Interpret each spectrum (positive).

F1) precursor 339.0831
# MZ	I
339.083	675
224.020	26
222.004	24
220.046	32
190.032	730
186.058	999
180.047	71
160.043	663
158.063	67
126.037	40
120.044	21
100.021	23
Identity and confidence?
Formula C15H18N2O3S2, ion [M+H]+. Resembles Pyochelin Methyl Ester (COC(=O)C1CSC(C2CSC(c3ccccc3O)=N2)N1C) but not peak for peak; possibly an isomer. Compound class: Organic acids and derivatives > Carboxylic acids and derivatives. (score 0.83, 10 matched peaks). It comes off at 5.0 min.
Fragment ions: 339.083 C15H19N2O3S2+ precursor; 222.004 C10H8NOS2+; 190.032 C10H8NOS+; 186.058 C8H12NO2S+; 180.047 C9H10NOS+; 160.043 C6H10NO2S+; 158.063 C7H12NOS+; 126.037 C6H8NS+; 120.044 C7H6NO+; 100.021 C4H6NS+

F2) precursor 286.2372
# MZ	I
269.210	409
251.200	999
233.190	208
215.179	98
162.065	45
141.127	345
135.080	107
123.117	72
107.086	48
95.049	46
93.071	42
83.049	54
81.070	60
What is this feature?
The ion is C16H32NO3+. It comes off at 5.2 min.
Fragment ions: 269.210 C16H29O3+ (loss of NH3); 251.200 C16H27O2+ (loss of H2O + NH3); 233.190 C16H25O+ (loss of 2 H2O + NH3); 215.179 C16H23+ (loss of H9NO3); 141.127 C9H17O+; 135.080 C9H11O+; 123.117 C9H15+; 107.086 C8H11+; 95.049 C6H7O+; 93.071 C7H9+; 83.049 C5H7O+; 81.070 C6H9+

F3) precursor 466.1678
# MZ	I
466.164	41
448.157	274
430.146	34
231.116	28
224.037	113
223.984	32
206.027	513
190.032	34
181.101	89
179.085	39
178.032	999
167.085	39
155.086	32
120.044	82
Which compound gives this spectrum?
The ion is C26H28NO5S+. It comes off at 5.1 min.
Fragment ions: 466.164 C26H28NO5S+ precursor; 448.157 C26H26NO4S+ (loss of H2O); 224.037 C10H10NO3S+; 206.027 C10H8NO2S+; 181.101 C14H13+; 178.032 C9H8NOS+; 120.044 C7H6NO+

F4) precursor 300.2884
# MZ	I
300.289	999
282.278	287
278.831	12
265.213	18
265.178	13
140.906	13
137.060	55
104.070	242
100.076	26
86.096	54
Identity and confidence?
Likely formula C18H37NO2 ([M+H]+, ion C18H38NO2+). It comes off at 5.0 min.
Fragment ions: 300.289 C18H38NO2+ precursor; 282.278 C18H36NO+ (loss of H2O); 104.070 C4H10NO2+; 100.076 C5H10NO+; 86.096 C5H12N+

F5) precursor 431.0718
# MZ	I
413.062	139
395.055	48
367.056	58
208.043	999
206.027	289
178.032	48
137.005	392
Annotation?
Likely formula C20H18N2O5S2 ([M+H]+, ion C20H19N2O5S2+). It comes off at 5.0 min.
Fragment ions: 413.062 C20H17N2O4S2+ (loss of H2O); 367.056 C19H15N2O2S2+ (loss of CH2O2 + H2O); 208.043 C10H10NO2S+; 206.027 C10H8NO2S+; 178.032 C9H8NOS+; 137.005 C7H5OS+

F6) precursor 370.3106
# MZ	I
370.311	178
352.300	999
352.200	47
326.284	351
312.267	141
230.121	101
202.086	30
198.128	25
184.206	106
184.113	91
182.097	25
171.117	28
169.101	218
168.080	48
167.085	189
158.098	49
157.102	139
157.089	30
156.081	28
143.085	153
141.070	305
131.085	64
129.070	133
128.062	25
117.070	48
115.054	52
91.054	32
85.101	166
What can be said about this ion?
Ion formula probably C25H40NO+. It comes off at 5.1 min.
Fragment ions: 370.311 C25H40NO+ precursor; 352.300 C25H38N+ (loss of H2O); 326.284 C23H36N+ (loss of C2H4O); 312.267 C22H34N+ (loss of C3H6O); 184.206 C12H26N+; 184.113 C13H14N+; 169.101 C13H13+; 168.080 C12H10N+; 167.085 C13H11+; 157.102 C12H13+; 143.085 C11H11+; 141.070 C11H9+; 131.085 C10H11+; 129.070 C10H9+; 117.070 C9H9+; 115.054 C9H7+; 85.101 C6H13+

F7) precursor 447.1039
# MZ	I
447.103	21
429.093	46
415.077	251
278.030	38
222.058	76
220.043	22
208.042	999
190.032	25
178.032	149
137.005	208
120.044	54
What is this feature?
Likely formula C21H22N2O5S2 ([M+H]+, ion C21H23N2O5S2+). It comes off at 5.0 min.
Fragment ions: 447.103 C21H23N2O5S2+ precursor; 429.093 C21H21N2O4S2+ (loss of H2O); 415.077 C20H19N2O4S2+ (loss of CH4O); 222.058 C11H12NO2S+; 208.042 C10H10NO2S+; 178.032 C9H8NOS+; 137.005 C7H5OS+; 120.044 C7H6NO+

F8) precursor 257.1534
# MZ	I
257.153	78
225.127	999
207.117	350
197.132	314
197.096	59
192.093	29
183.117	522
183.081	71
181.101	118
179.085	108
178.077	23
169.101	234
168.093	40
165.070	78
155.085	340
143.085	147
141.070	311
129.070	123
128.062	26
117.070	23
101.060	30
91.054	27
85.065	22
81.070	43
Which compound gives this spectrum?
The ion is C17H21O2+. It comes off at 5.2 min.
Fragment ions: 257.153 C17H21O2+ precursor; 225.127 C16H17O+ (loss of CH4O); 207.117 C16H15+ (loss of CH6O2); 197.132 C15H17+ (loss of C2H4O2); 197.096 C14H13O+ (loss of C3H8O); 183.117 C14H15+ (loss of C3H6O2); 183.081 C13H11O+ (loss of C4H10O); 181.101 C14H13+ (loss of C3H8O2); 179.085 C14H11+ (loss of C3H10O2); 169.101 C13H13+ (loss of C4H8O2); 155.085 C12H11+; 143.085 C11H11+; 141.070 C11H9+; 129.070 C10H9+; 81.070 C6H9+

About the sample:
Organism: Pseudomonas
Acquired on: Q Exactive
Preparation in this study: Crude Pseudomonas extract fractionated by SPE (20-100%) and numbered chromatographic fractions; LC-MS/MS on a Q Exactive.
Fraction: 11
Dataset: Fractions Pseudomonas
Repository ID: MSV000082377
